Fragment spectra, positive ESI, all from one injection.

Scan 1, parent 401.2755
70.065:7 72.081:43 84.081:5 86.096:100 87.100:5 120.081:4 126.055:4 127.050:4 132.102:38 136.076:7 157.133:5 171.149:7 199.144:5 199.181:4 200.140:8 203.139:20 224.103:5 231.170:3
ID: Ion C19H37N4O5+, likely [M+H]+ of C19H36N4O5; structure open. Elutes at 135 s.
Peak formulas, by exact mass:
- 203.139 C9H19N2O3+
- 200.140 C9H18N3O2+
- 199.144 C10H19N2O2+
- 171.149 C9H19N2O+
- 157.133 C8H17N2O+
- 136.076 C8H10NO+
- 132.102 C6H14NO2+
- 120.081 C8H10N+
- 86.096 C5H12N+
- 84.081 C5H10N+
- 72.081 C4H10N+
- 70.065 C4H8N+
Candidates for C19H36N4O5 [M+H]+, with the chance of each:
- CCC(C)C(NC(=O)C(NC(=O)C(N)C(C)C)C(C)C)C(=O)NC(C)C(=O)O (0.13)
- CCC(C)C(NC(=O)C(C)NC(=O)C(NC(=O)C(N)C(C)C)C(C)C)C(=O)O (in silico) (0.06)
- CC(C)CC(NC(=O)C(C)NC(=O)C(NC(=O)C(N)C(C)C)C(C)C)C(=O)O (in silico) (0.05)
- not listed (0.76)

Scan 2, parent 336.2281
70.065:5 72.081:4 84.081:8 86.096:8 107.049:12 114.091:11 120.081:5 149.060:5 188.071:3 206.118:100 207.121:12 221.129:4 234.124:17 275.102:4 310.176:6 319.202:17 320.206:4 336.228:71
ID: Ion C18H30N3O3+, likely [M+H]+ of C18H29N3O3; structure open. Likely class: Phenols. Elutes at 128 s.
Peak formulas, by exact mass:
- 336.228 C18H30N3O3+ (precursor)
- 319.202 C18H27N2O3+
- 234.124 C12H16N3O2+
- 206.118 C12H16NO2+
- 149.060 C9H9O2+
- 120.081 C8H10N+
- 114.091 C6H12NO+
- 107.049 C7H7O+
- 86.096 C5H12N+
- 84.081 C5H10N+
- 70.065 C4H8N+
Candidates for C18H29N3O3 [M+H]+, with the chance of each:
- CC(=O)NCCCCNCCCNC(=O)CCc1ccc(O)cc1 (in silico) (0.20)
- not listed (0.80)

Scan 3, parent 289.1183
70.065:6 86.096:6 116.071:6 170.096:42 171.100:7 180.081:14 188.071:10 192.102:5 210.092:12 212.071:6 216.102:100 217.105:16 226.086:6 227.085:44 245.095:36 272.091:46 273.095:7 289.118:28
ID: Ion C15H17N2O4+, likely [M+H]+ of C15H16N2O4; structure open. Likely class: Harmala alkaloids. Elutes at 143 s.
Peak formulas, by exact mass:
- 289.118 C15H17N2O4+ (precursor)
- 272.091 C15H14NO4+
- 226.086 C14H12NO2+
- 216.102 C13H14NO2+
- 212.071 C13H10NO2+
- 210.092 C14H12NO+
- 192.102 C11H14NO2+
- 188.071 C11H10NO2+
- 180.081 C13H10N+
- 170.096 C12H12N+
- 116.071 C5H10NO2+
- 86.096 C5H12N+
- 70.065 C4H8N+
Candidates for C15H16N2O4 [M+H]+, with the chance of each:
- O=C(O)CCC1NC(C(=O)O)Cc2c1[nH]c1ccccc21 (0.50)
- O=C(O)CCC1(C(=O)O)NCCc2c1[nH]c1ccccc21 (0.05)
- not listed (0.45)

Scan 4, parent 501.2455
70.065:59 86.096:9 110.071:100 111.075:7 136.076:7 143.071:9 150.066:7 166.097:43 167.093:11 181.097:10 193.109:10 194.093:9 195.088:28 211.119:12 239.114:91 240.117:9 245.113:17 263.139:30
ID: Ion C24H33N6O6+, likely [M+H]+ of C24H32N6O6; structure open. Likely class: Polypeptides. Elutes at 119 s.
Peak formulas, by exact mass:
- 263.139 C14H19N2O3+
- 245.113 C10H17N2O5+
- 239.114 C10H15N4O3+
- 211.119 C9H15N4O2+
- 195.088 C8H11N4O2+
- 194.093 C9H12N3O2+
- 193.109 C9H13N4O+
- 181.097 C9H13N2O2+
- 167.093 C7H11N4O+
- 166.097 C8H12N3O+
- 150.066 C7H8N3O+
- 143.071 C7H11O3+
- 136.076 C8H10NO+
- 110.071 C5H8N3+
- 86.096 C5H12N+
- 70.065 C4H8N+
Candidates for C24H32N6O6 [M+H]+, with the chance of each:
- CC(O)C(NC(=O)C(N)Cc1cnc[nH]1)C(=O)N1CCCC1C(=O)NC(Cc1ccccc1)C(=O)O (in silico) (0.21)
- not listed (0.79)

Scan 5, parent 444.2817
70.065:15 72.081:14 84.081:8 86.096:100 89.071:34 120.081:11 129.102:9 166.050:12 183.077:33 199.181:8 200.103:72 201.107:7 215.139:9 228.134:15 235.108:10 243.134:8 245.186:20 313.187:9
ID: Ion C20H38N5O6+, likely [M+H]+ of C20H37N5O6; structure open. Elutes at 149 s.
Peak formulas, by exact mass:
- 313.187 C14H25N4O4+
- 245.186 C12H25N2O3+
- 243.134 C11H19N2O4+
- 235.108 C12H15N2O3+
- 228.134 C10H18N3O3+
- 215.139 C10H19N2O3+
- 200.103 C8H14N3O3+
- 199.181 C11H23N2O+
- 183.077 C8H11N2O3+
- 166.050 C8H8NO3+
- 129.102 C6H13N2O+
- 120.081 C8H10N+
- 89.071 C3H9N2O+
- 86.096 C5H12N+
- 84.081 C5H10N+
- 72.081 C4H10N+
- 70.065 C4H8N+

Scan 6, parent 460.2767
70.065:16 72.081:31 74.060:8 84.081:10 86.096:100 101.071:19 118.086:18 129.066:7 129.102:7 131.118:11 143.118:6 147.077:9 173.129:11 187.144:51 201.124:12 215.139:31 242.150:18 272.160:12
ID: Ion C20H38N5O7+, likely [M+H]+ of C20H37N5O7; structure open. Elutes at 138 s.
Peak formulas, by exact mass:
- 272.160 C12H22N3O4+
- 242.150 C11H20N3O3+
- 215.139 C10H19N2O3+
- 201.124 C9H17N2O3+
- 187.144 C9H19N2O2+
- 173.129 C8H17N2O2+
- 147.077 C5H11N2O3+
- 143.118 C7H15N2O+
- 131.118 C6H15N2O+
- 129.102 C6H13N2O+
- 129.066 C5H9N2O2+
- 118.086 C5H12NO2+
- 101.071 C4H9N2O+
- 86.096 C5H12N+
- 84.081 C5H10N+
- 74.060 C3H8NO+
- 72.081 C4H10N+
- 70.065 C4H8N+

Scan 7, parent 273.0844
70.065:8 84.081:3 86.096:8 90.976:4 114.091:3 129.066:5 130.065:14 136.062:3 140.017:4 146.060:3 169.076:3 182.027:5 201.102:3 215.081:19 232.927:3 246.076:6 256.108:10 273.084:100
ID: The ion is C12H14N2NaO4+. This ion alone may not settle the call. Elutes at 116 s.
Peak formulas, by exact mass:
- 273.084 C12H14N2NaO4+ (precursor)
- 215.081 C12H11N2O2+
- 169.076 C11H9N2+
- 146.060 C9H8NO+
- 130.065 C9H8N+
- 129.066 C5H9N2O2+
- 114.091 C6H12NO+
- 84.081 C5H10N+
- 70.065 C4H8N+

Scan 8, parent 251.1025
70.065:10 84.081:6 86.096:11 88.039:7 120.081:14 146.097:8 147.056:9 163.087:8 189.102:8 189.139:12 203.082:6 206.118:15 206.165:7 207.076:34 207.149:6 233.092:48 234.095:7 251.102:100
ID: The ion is C12H15N2O4+. Elutes at 117 s.
Peak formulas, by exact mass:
- 251.102 C12H15N2O4+ (precursor)
- 233.092 C12H13N2O3+
- 207.076 C10H11N2O3+
- 203.082 C11H11N2O2+
- 189.102 C11H13N2O+
- 163.087 C9H11N2O+
- 147.056 C8H7N2O+
- 146.097 C10H12N+
- 120.081 C8H10N+
- 88.039 C3H6NO2+
- 84.081 C5H10N+
- 70.065 C4H8N+

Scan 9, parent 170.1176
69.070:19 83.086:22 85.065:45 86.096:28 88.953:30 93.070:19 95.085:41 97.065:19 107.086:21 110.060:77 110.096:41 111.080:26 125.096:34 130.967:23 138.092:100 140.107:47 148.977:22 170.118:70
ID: The ion is C9H16NO2+. Elutes at 152 s.
Peak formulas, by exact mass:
- 170.118 C9H16NO2+ (precursor)
- 140.107 C8H14NO+
- 138.092 C8H12NO+
- 125.096 C8H13O+
- 111.080 C7H11O+
- 110.096 C7H12N+
- 110.060 C6H8NO+
- 107.086 C8H11+
- 97.065 C6H9O+
- 95.085 C7H11+
- 93.070 C7H9+
- 86.096 C5H12N+
- 85.065 C5H9O+
- 83.086 C6H11+
- 69.070 C5H9+

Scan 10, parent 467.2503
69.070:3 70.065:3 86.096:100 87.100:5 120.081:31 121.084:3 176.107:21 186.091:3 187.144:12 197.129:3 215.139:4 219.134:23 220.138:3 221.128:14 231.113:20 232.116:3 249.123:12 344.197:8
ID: Ion C22H35N4O7+, likely [M+H]+ of C22H34N4O7; structure open. Likely class: Polypeptides. Elutes at 150 s.
Peak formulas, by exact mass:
- 344.197 C19H26N3O3+
- 249.123 C13H17N2O3+
- 231.113 C13H15N2O2+
- 221.128 C12H17N2O2+
- 219.134 C9H19N2O4+
- 215.139 C10H19N2O3+
- 187.144 C9H19N2O2+
- 176.107 C11H14NO+
- 120.081 C8H10N+
- 86.096 C5H12N+
Candidates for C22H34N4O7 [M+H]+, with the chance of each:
- CCC(C)C(NC(=O)C(NC(=O)C(N)Cc1ccccc1)C(C)O)C(=O)NC(CO)C(=O)O (in silico) (0.15)
- not listed (0.85)

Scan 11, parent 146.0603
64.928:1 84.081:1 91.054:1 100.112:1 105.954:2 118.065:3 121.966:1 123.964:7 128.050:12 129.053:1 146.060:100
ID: The ion is C9H8NO+. Elutes at 146 s.
Peak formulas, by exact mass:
- 146.060 C9H8NO+ (precursor)
- 128.050 C9H6N+
- 118.065 C8H8N+
- 91.054 C7H7+

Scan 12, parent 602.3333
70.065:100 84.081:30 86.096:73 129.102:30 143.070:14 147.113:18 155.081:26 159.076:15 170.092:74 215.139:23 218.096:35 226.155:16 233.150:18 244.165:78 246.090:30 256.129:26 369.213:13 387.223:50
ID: Ion C26H48N7O7S+, likely [M+H]+ of C26H47N7O7S; structure open. Likely class: Polypeptides. Elutes at 124 s.
Peak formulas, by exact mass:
- 387.223 C17H31N4O6+
- 369.213 C17H29N4O5+
- 256.129 C11H18N3O4+
- 246.090 C9H16N3O3S+
- 244.165 C11H22N3O3+
- 233.150 C10H21N2O4+
- 226.155 C11H20N3O2+
- 215.139 C10H19N2O3+
- 170.092 C7H12N3O2+
- 159.076 C6H11N2O3+
- 155.081 C7H11N2O2+
- 147.113 C6H15N2O2+
- 143.070 C7H11O3+
- 129.102 C6H13N2O+
- 86.096 C5H12N+
- 84.081 C5H10N+
- 70.065 C4H8N+

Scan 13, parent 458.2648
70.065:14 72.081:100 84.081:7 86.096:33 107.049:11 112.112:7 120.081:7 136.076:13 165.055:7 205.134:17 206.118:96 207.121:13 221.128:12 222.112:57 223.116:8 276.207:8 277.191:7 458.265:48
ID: Ion C25H36N3O5+, likely [M+H]+ of C25H35N3O5; structure open. Likely class: Phenols. Elutes at 150 s.
Peak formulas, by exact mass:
- 458.265 C25H36N3O5+ (precursor)
- 277.191 C16H25N2O2+
- 276.207 C16H26N3O+
- 222.112 C12H16NO3+
- 221.128 C12H17N2O2+
- 206.118 C12H16NO2+
- 205.134 C12H17N2O+
- 165.055 C9H9O3+
- 136.076 C8H10NO+
- 120.081 C8H10N+
- 112.112 C7H14N+
- 107.049 C7H7O+
- 86.096 C5H12N+
- 84.081 C5H10N+
- 72.081 C4H10N+
- 70.065 C4H8N+
Candidates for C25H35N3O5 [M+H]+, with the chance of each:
- NCCCCN(CCCNC(=O)CCc1ccc(O)cc1)C(=O)CCc1ccc(O)c(O)c1 (in silico) (0.10)
- NCCCCN(CCCNC(=O)CCc1ccc(O)c(O)c1)C(=O)CCc1ccc(O)cc1 (in silico) (0.06)
- not listed (0.84)

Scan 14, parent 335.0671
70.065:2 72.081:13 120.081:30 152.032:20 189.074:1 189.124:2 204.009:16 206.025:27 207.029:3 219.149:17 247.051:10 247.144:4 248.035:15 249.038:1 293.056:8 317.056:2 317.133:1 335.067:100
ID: Ion C13H16N2NaO5S+, likely [M+Na]+ of C13H16N2O5S; structure open. Elutes at 117 s.
Peak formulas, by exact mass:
- 335.067 C13H16N2NaO5S+ (precursor)
- 317.056 C13H14N2NaO4S+
- 293.056 C11H14N2NaO4S+
- 248.035 C10H11NNaO3S+
- 247.051 C10H12N2NaO2S+
- 206.025 C8H9NNaO2S+
- 204.009 C8H7NNaO2S+
- 152.032 C5H7NNaO3+
- 120.081 C8H10N+
- 72.081 C4H10N+
- 70.065 C4H8N+
Candidates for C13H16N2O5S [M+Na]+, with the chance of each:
- Acetaminophen mercapturate, CC(=O)Nc1ccc(O)c(SCC(NC(C)=O)C(=O)O)c1 (0.48)
- not listed (0.52)

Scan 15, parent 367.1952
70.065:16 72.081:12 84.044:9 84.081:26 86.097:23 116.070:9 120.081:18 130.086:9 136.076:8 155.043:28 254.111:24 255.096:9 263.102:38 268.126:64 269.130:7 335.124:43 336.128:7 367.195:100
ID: Ion C15H28N4NaO5+, likely [M+Na]+ of C15H28N4O5; structure open. Elutes at 129 s.
Peak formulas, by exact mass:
- 367.195 C15H28N4NaO5+ (precursor)
- 268.126 C10H19N3NaO4+
- 255.096 C9H16N2NaO5+
- 254.111 C9H17N3NaO4+
- 155.043 C4H8N2NaO3+
- 136.076 C8H10NO+
- 130.086 C6H12NO2+
- 120.081 C8H10N+
- 116.070 C5H10NO2+
- 86.097 C5H12N+
- 84.081 C5H10N+
- 84.044 C4H6NO+
- 72.081 C4H10N+
- 70.065 C4H8N+

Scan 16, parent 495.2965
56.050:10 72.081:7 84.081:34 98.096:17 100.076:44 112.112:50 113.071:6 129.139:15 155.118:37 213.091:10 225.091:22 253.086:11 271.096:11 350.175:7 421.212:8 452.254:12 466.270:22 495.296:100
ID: Ion C28H39N4O4+, likely [M+H]+ of C28H38N4O4; structure open. Likely class: Macrolactams. Elutes at 145 s.
Peak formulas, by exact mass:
- 495.296 C28H39N4O4+ (precursor)
- 466.270 C27H36N3O4+
- 452.254 C26H34N3O4+
- 421.212 C25H29N2O4+
- 350.175 C22H24NO3+
- 271.096 C16H15O4+
- 253.086 C16H13O3+
- 225.091 C15H13O2+
- 213.091 C14H13O2+
- 155.118 C8H15N2O+
- 129.139 C7H17N2+
- 113.071 C5H9N2O+
- 112.112 C7H14N+
- 100.076 C5H10NO+
- 98.096 C6H12N+
- 84.081 C5H10N+
- 72.081 C4H10N+
- 56.050 C3H6N+
Candidates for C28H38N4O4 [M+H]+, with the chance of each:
- O=C1CC2NCCCNCCCCN(CCCN1)C(=O)CCc1ccc(O)c(c1)Oc1ccc2cc1 (in silico) (0.17)
- O=C1CC2NCCCNCCCCN(CCCN1)C(=O)C(Cc1ccc(O)cc1)c1cc2ccc1O (in silico) (0.03)
- not listed (0.80)

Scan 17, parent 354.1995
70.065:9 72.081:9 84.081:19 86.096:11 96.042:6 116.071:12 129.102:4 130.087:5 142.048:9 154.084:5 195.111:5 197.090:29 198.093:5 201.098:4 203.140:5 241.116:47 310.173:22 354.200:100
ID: Ion C15H29N3NaO5+, likely [M+Na]+ of C15H29N3O5; structure open. Elutes at 122 s.
Peak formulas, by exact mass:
- 354.200 C15H29N3NaO5+ (precursor)
- 310.173 C13H25N3NaO4+
- 241.116 C9H18N2NaO4+
- 203.140 C9H19N2O3+
- 197.090 C7H14N2NaO3+
- 195.111 C8H16N2NaO2+
- 154.084 C6H13NNaO2+
- 142.048 C4H9NNaO3+
- 130.087 C6H12NO2+
- 129.102 C6H13N2O+
- 116.071 C5H10NO2+
- 96.042 C3H7NNaO+
- 86.096 C5H12N+
- 84.081 C5H10N+
- 72.081 C4H10N+
- 70.065 C4H8N+
Candidates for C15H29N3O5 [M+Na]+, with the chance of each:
- Thr-Val-Leu, CC(C)CC(NC(=O)C(NC(=O)C(N)C(C)O)C(C)C)C(=O)O (0.07)
- Thr-Val-Ile, CCC(C)C(NC(=O)C(NC(=O)C(N)C(C)O)C(C)C)C(=O)O (0.04)
- not listed (0.89)

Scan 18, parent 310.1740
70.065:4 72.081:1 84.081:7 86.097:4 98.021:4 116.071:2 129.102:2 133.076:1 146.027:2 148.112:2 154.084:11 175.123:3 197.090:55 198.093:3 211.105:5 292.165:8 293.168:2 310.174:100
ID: Ion C13H25N3NaO4+, likely [M+Na]+ of C13H25N3O4; structure open. Elutes at 129 s.
Peak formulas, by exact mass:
- 310.174 C13H25N3NaO4+ (precursor)
- 211.105 C8H16N2NaO3+
- 197.090 C7H14N2NaO3+
- 175.123 C11H15N2+
- 154.084 C6H13NNaO2+
- 98.021 C2H5NNaO2+
- 86.097 C5H12N+
- 84.081 C5H10N+
- 70.065 C4H8N+

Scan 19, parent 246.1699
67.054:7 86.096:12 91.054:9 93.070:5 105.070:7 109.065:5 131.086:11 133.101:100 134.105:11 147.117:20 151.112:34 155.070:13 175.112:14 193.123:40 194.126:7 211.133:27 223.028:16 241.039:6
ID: Ion C12H24NO4+, likely [M+NH4]+ of C12H20O4; structure open. Elutes at 148 s.
Peak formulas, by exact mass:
- 211.133 C12H19O3+
- 193.123 C12H17O2+
- 175.112 C12H15O+
- 151.112 C10H15O+
- 147.117 C11H15+
- 133.101 C10H13+
- 131.086 C10H11+
- 109.065 C7H9O+
- 105.070 C8H9+
- 93.070 C7H9+
- 91.054 C7H7+
- 67.054 C5H7+
Candidates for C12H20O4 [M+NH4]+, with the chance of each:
- 11-hydroxy-9,10-dihydrojasmonic acid, CC(O)CCCC1C(=O)CCC1CC(=O)O (0.19)
- 12-hydroxy-9,10-dihydrojasmonic acid, O=C(O)CC1CCC(=O)C1CCCCCO (0.03)
- not listed (0.78)

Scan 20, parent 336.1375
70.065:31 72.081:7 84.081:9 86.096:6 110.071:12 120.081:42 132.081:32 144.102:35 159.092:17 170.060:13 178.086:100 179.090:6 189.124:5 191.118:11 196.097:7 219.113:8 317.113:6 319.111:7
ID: Ion formula probably C16H22N3O3S+. Elutes at 153 s.
Peak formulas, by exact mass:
- 319.111 C16H19N2O3S+
- 219.113 C12H15N2O2+
- 196.097 C10H14NO3+
- 191.118 C11H15N2O+
- 189.124 C8H17N2O3+
- 178.086 C10H12NO2+
- 159.092 C10H11N2+
- 144.102 C7H14NO2+
- 132.081 C9H10N+
- 120.081 C8H10N+
- 110.071 C5H8N3+
- 86.096 C5H12N+
- 84.081 C5H10N+
- 72.081 C4H10N+
- 70.065 C4H8N+

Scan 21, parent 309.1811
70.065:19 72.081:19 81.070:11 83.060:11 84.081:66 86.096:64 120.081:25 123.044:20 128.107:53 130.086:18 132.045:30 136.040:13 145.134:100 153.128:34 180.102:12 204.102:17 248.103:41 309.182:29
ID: Ion formula probably C16H25N2O4+. Elutes at 142 s.
Peak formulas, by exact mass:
- 309.182 C16H25N2O4+ (precursor)
- 204.102 C12H14NO2+
- 180.102 C10H14NO2+
- 153.128 C10H17O+
- 145.134 C7H17N2O+
- 136.040 C7H6NO2+
- 132.045 C8H6NO+
- 130.086 C6H12NO2+
- 128.107 C7H14NO+
- 123.044 C7H7O2+
- 120.081 C8H10N+
- 86.096 C5H12N+
- 84.081 C5H10N+
- 83.060 C4H7N2+
- 81.070 C6H9+
- 72.081 C4H10N+
- 70.065 C4H8N+

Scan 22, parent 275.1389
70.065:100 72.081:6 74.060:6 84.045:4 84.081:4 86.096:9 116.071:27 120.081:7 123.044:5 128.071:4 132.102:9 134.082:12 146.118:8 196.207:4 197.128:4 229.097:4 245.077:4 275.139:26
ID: Ion C15H19N2O3+, likely [M+H]+ of C15H18N2O3; structure open. Likely class: Carboxylic acids and derivatives. Elutes at 142 s.
Peak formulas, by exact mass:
- 275.139 C15H19N2O3+ (precursor)
- 134.082 C5H12NO3+
- 132.102 C6H14NO2+
- 128.071 C6H10NO2+
- 123.044 C7H7O2+
- 120.081 C8H10N+
- 116.071 C5H10NO2+
- 86.096 C5H12N+
- 84.081 C5H10N+
- 84.045 C4H6NO+
- 74.060 C3H8NO+
- 72.081 C4H10N+
- 70.065 C4H8N+

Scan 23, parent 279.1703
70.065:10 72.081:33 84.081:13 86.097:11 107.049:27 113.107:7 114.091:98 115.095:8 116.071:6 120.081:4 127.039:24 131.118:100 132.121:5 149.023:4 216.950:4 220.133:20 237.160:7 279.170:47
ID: Ion C15H23N2O3+, likely [M+H]+ of C15H22N2O3; structure open. Likely class: Phenols. Elutes at 142 s.
Peak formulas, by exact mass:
- 279.170 C15H23N2O3+ (precursor)
- 237.160 C13H21N2O2+
- 220.133 C13H18NO2+
- 149.023 C8H5O3+
- 131.118 C6H15N2O+
- 127.039 C6H7O3+
- 120.081 C8H10N+
- 116.071 C5H10NO2+
- 114.091 C6H12NO+
- 113.107 C6H13N2+
- 107.049 C7H7O+
- 86.097 C5H12N+
- 84.081 C5H10N+
- 72.081 C4H10N+
- 70.065 C4H8N+
Candidates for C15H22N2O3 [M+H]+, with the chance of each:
- CC(=O)NCCCCNC(=O)CCc1ccccc1O (in silico) (0.13)
- CC(=O)NCCCCNC(=O)CCc1ccc(O)cc1 (in silico) (0.03)
- not listed (0.84)

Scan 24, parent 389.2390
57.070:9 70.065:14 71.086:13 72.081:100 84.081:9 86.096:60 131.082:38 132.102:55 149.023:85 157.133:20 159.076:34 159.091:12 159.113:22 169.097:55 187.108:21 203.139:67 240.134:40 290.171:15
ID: Ion C17H33N4O6+, likely [M+H]+ of C17H32N4O6; structure open. Likely class: Polypeptides. Elutes at 119 s.
Peak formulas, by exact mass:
- 290.171 C12H24N3O5+
- 240.134 C11H18N3O3+
- 203.139 C9H19N2O3+
- 187.108 C8H15N2O3+
- 169.097 C8H13N2O2+
- 159.113 C7H15N2O2+
- 159.091 C10H11N2+
- 159.076 C6H11N2O3+
- 157.133 C8H17N2O+
- 149.023 C8H5O3+
- 132.102 C6H14NO2+
- 131.082 C5H11N2O2+
- 86.096 C5H12N+
- 84.081 C5H10N+
- 72.081 C4H10N+
- 71.086 C5H11+
- 70.065 C4H8N+
- 57.070 C4H9+

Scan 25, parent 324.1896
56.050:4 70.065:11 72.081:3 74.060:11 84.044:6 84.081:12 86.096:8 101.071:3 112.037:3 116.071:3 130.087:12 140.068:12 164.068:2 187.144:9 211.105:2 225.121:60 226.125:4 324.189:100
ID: Ion C14H27N3NaO4+, likely [M+Na]+ of C14H27N3O4; structure open. Elutes at 130 s.
Peak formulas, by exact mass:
- 324.189 C14H27N3NaO4+ (precursor)
- 225.121 C9H18N2NaO3+
- 187.144 C9H19N2O2+
- 140.068 C5H11NNaO2+
- 130.087 C6H12NO2+
- 116.071 C5H10NO2+
- 112.037 C3H7NNaO2+
- 101.071 C4H9N2O+
- 86.096 C5H12N+
- 84.081 C5H10N+
- 84.044 C4H6NO+
- 74.060 C3H8NO+
- 72.081 C4H10N+
- 70.065 C4H8N+
- 56.050 C3H6N+
Candidates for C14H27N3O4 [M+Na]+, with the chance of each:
- Leu-Ala-Val, CC(C)CC(N)C(=O)NC(C)C(=O)NC(C(=O)O)C(C)C (0.08)
- Ile-Ala-Val, CCC(C)C(N)C(=O)NC(C)C(=O)NC(C(=O)O)C(C)C (0.07)
- Ala-Leu-Val, CC(C)CC(NC(=O)C(C)N)C(=O)NC(C(=O)O)C(C)C (0.06)
- Ala-Ile-Val, CCC(C)C(NC(=O)C(C)N)C(=O)NC(C(=O)O)C(C)C (0.05)
- not listed (0.74)

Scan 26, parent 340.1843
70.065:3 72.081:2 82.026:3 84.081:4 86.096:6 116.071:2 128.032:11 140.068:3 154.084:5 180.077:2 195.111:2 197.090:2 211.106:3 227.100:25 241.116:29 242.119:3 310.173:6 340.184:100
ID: Ion C14H27N3NaO5+, likely [M+Na]+ of C14H27N3O5; structure open. Elutes at 128 s.
Peak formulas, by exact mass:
- 340.184 C14H27N3NaO5+ (precursor)
- 310.173 C13H25N3NaO4+
- 241.116 C9H18N2NaO4+
- 227.100 C8H16N2NaO4+
- 211.106 C8H16N2NaO3+
- 197.090 C7H14N2NaO3+
- 195.111 C8H16N2NaO2+
- 180.077 C8H10N3O2+
- 154.084 C6H13NNaO2+
- 140.068 C5H11NNaO2+
- 128.032 C3H7NNaO3+
- 116.071 C5H10NO2+
- 86.096 C5H12N+
- 84.081 C5H10N+
- 82.026 C2H5NNaO+
- 72.081 C4H10N+
- 70.065 C4H8N+

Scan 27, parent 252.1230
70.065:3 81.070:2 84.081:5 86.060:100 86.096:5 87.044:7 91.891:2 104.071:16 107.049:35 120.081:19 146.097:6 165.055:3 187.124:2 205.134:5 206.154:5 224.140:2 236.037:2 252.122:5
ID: Ion C13H18NO4+, likely [M+H]+ of C13H17NO4; structure open. Likely class: Carboxylic acids and derivatives. Elutes at 134 s.
Peak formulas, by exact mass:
- 252.122 C13H18NO4+ (precursor)
- 146.097 C10H12N+
- 120.081 C8H10N+
- 107.049 C7H7O+
- 104.071 C4H10NO2+
- 87.044 C4H7O2+
- 86.096 C5H12N+
- 86.060 C4H8NO+
- 84.081 C5H10N+
Candidates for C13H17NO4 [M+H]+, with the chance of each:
- O=C(O)CCCNC(=O)CCc1ccc(O)cc1 (in silico) (0.21)
- not listed (0.79)

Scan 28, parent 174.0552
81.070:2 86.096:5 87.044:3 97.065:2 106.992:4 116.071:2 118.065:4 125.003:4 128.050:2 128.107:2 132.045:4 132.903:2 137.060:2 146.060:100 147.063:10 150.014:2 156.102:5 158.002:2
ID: The ion is C10H8NO2+. Elutes at 149 s.
Peak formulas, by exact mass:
- 146.060 C9H8NO+
- 132.045 C8H6NO+
Candidates, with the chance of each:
- N-Phenylmaleimide, O=C1C=CC(=O)N1c1ccccc1 as [M+H]+ (0.09)
- (2-oxo-2,3-dihydro-1H-indol-3-yl)acetic acid, O=C(O)CC1C(O)=Nc2ccccc21 as [M+H-H2O]+ (0.06)
- not listed (0.85)

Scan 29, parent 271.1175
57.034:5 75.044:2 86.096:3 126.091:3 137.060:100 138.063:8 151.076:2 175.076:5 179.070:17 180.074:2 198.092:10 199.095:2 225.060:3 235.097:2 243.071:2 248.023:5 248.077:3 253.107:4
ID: Ion C13H19O6+, likely [M+H]+ of C13H18O6; structure open. Elutes at 149 s.
Peak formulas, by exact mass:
- 179.070 C10H11O3+
- 175.076 C11H11O2+
- 137.060 C8H9O2+
- 57.034 C3H5O+
Candidates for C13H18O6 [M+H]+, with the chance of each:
- COc1cc(CCC(=O)OCC(O)CO)ccc1O (in silico) (0.10)
- COc1ccc(CCC(=O)OCC(O)CO)cc1O (in silico) (0.04)
- COc1cc(CCC(=O)OC(CO)CO)ccc1O (in silico) (0.03)
- not listed (0.83)

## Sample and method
Species: Homo sapiens
Instrument: Q Exactive
Preparation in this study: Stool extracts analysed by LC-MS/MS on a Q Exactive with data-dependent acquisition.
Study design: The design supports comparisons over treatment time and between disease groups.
Time: week 3
Clinical group: Crohn's disease
Material: feces
Data set: Untargeted Metabolomics Samples UCSD
